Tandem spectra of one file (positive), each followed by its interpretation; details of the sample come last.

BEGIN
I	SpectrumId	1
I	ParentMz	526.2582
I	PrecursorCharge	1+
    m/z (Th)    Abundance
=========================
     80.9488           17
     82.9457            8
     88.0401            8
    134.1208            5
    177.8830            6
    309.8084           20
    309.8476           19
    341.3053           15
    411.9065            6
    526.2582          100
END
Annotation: No annotation. Retention time: 3.4 min.

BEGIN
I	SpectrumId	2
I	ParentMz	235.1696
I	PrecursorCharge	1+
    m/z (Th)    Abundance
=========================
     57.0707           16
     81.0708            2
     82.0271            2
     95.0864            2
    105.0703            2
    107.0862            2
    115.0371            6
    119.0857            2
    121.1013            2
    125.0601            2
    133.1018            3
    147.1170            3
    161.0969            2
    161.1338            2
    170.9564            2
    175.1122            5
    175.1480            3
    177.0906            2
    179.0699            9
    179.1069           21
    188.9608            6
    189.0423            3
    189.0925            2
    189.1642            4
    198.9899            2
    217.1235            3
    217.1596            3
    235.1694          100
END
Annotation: Fragment formulas: 189.1642 C14H21+, 179.1069 C11H15O2+, 175.1122 C12H15O+, 57.0707 C4H9+. Ion formula C15H23O2+; adduct and structure open. Confidence 1.00. Retention time: 2.1 min.

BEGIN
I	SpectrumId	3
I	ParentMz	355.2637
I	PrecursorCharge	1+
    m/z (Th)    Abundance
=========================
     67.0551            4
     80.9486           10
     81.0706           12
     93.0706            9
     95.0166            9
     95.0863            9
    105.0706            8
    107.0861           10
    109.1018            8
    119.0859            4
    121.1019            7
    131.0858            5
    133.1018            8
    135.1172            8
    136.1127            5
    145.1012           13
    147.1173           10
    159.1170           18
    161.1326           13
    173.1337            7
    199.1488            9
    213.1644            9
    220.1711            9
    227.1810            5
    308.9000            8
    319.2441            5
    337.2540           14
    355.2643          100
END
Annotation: Assigned ions: 337.2540 C24H33O+, 161.1326 C12H17+, 159.1170 C12H15+, 147.1173 C11H15+, 145.1012 C11H13+, 81.0706 C6H9+. Ion formula C24H35O2+; adduct and structure open. Class: Steroids and steroid derivatives. Confidence 0.99. Retention time: 3.6 min.

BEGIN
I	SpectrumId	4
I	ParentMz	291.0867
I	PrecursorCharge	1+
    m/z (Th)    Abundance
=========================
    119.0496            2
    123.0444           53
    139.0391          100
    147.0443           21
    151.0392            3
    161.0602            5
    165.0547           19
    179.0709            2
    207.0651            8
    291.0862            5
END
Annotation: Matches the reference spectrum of epicatechin. Formula C15H14O6, ion [M+H]+, structure Oc1cc(O)c2c(c1)OC(c1ccc(O)c(O)c1)C(O)C2. The isomer 3`,4,4`,5,7-Pentahydroxyflavan (Oc1cc(O)c2c(c1)OC(c1ccc(O)c(O)c1)CC2O) fits about as well. (Phenylpropanoids and polyketides > Flavonoids). Retention time: 2.1 min.

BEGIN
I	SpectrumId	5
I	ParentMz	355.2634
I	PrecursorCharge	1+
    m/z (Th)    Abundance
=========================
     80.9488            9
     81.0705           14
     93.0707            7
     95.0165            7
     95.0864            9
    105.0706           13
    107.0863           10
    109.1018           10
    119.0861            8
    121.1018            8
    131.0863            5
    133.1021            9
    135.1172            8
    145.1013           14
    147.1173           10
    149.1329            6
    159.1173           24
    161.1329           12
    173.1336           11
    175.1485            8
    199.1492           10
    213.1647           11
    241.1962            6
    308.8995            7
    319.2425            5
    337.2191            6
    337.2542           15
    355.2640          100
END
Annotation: Main product ions: 337.2542 C24H33O+, 159.1173 C12H15+, 145.1013 C11H13+, 81.0705 C6H9+. Ion formula C24H35O2+; adduct and structure open. Class: Steroids and steroid derivatives. Confidence 1.00. Retention time: 3.1 min.

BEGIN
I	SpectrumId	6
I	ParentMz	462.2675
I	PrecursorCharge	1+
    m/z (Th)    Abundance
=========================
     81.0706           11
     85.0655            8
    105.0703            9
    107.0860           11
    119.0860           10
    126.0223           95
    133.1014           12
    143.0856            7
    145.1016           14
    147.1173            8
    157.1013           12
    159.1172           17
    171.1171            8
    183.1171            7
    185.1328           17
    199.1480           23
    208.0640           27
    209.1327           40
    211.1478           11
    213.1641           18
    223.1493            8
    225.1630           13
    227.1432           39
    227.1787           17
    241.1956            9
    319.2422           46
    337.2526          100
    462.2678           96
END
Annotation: Fragments: 337.2526 C24H33O+, 126.0223 C2H8NO3S+. Best ion formula, uncertain: C26H40NO4S+. Confidence 0.64. Retention time: 3.2 min.

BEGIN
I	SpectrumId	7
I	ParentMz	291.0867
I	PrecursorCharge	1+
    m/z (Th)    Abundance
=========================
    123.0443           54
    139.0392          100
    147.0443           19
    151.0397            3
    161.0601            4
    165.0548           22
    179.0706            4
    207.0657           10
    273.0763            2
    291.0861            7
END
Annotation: Assigned ions: 207.0657 C11H11O4+, 165.0548 C9H9O3+, 161.0601 C10H9O2+, 147.0443 C9H7O2+, 139.0392 C7H7O3+, 123.0443 C7H7O2+. [M+H]+ of epicatechin (C15H14O6); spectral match. Oc1cc(O)c2c(c1)OC(c1ccc(O)c(O)c1)C(O)C2 Alternative with the same formula: 3`,4,4`,5,7-Pentahydroxyflavan (Oc1cc(O)c2c(c1)OC(c1ccc(O)c(O)c1)CC2O). Retention time: 1.9 min.

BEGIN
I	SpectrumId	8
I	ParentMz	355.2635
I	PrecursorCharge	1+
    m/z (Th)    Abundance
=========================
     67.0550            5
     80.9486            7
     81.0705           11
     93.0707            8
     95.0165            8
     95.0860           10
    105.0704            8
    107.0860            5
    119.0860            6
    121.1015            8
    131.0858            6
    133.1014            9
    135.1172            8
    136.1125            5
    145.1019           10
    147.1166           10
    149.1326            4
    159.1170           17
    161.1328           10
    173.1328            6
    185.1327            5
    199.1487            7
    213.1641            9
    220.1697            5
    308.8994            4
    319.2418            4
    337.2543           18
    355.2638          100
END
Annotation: Fragments: 337.2543 C24H33O+, 159.1170 C12H15+. Ion formula C24H35O2+; adduct and structure open. Class: Steroids and steroid derivatives. Confidence 1.00. Retention time: 3.7 min.

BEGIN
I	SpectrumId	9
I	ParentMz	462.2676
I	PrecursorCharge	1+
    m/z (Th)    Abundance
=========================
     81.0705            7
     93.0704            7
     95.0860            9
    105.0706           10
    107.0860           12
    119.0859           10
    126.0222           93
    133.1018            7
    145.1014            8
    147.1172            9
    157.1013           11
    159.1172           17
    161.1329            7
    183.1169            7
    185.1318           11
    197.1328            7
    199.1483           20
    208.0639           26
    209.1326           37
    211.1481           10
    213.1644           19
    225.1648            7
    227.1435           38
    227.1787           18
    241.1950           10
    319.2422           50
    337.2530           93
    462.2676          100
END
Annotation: Main product ions: 337.2530 C24H33O+, 126.0222 C2H8NO3S+. Best ion formula, uncertain: C26H40NO4S+. Confidence 0.64. Retention time: 2.5 min.

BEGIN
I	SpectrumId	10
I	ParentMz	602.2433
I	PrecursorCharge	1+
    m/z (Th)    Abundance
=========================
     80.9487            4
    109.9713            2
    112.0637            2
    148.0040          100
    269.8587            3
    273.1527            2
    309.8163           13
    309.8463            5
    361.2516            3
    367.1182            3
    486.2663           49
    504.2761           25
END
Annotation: Likely formula C26H45NO9S2 ([M+Na]+, ion C26H45NNaO9S2+). Class: Steroids and steroid derivatives. Confidence 0.98. Retention time: 3.2 min.
Ranked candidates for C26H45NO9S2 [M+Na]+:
5% Taurochenodeoxycholic acid 7-sulfate, CC(CCC(=O)NCCS(=O)(=O)O)C1CCC2C3C(OS(=O)(=O)O)CC4CC(O)CCC4(C)C3CCC12C
5% Taurochenodeoxycholic acid 3-sulfate, CC(CCC(=O)NCCS(=O)(=O)O)C1CCC2C3C(O)CC4CC(OS(=O)(=O)O)CCC4(C)C3CCC12C
90% other

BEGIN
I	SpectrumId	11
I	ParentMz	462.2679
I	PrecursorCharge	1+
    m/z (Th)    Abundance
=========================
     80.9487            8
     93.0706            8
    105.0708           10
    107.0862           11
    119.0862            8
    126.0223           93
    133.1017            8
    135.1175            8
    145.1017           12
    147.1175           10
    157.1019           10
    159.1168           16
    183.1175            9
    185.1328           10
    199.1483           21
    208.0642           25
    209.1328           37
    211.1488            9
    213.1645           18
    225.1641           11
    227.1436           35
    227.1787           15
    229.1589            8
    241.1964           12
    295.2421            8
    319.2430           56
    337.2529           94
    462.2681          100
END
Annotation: Peaks explained: 337.2529 C24H33O+, 319.2430 C24H31+, 126.0223 C2H8NO3S+. Best ion formula, uncertain: C26H40NO4S+. Confidence 0.64. Retention time: 2.3 min.

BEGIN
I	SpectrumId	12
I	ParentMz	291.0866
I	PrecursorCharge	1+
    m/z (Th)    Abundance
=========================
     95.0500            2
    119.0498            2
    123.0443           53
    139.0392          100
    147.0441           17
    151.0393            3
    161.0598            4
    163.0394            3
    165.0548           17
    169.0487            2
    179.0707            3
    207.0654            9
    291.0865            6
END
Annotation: Fragment formulas: 147.0441 C9H7O2+, 139.0392 C7H7O3+, 123.0443 C7H7O2+. epicatechin, C15H14O6, [M+H]+, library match (level 2). SMILES Oc1cc(O)c2c(c1)OC(c1ccc(O)c(O)c1)C(O)C2 The isomer 3`,4,4`,5,7-Pentahydroxyflavan (Oc1cc(O)c2c(c1)OC(c1ccc(O)c(O)c1)CC2O) fits about as well. Compound class: Phenylpropanoids and polyketides > Flavonoids. Retention time: 2.2 min.

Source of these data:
MS platform: Q Exactive
Run type: blank
Dataset: ApoE KO additional experiments with bile acids
Repository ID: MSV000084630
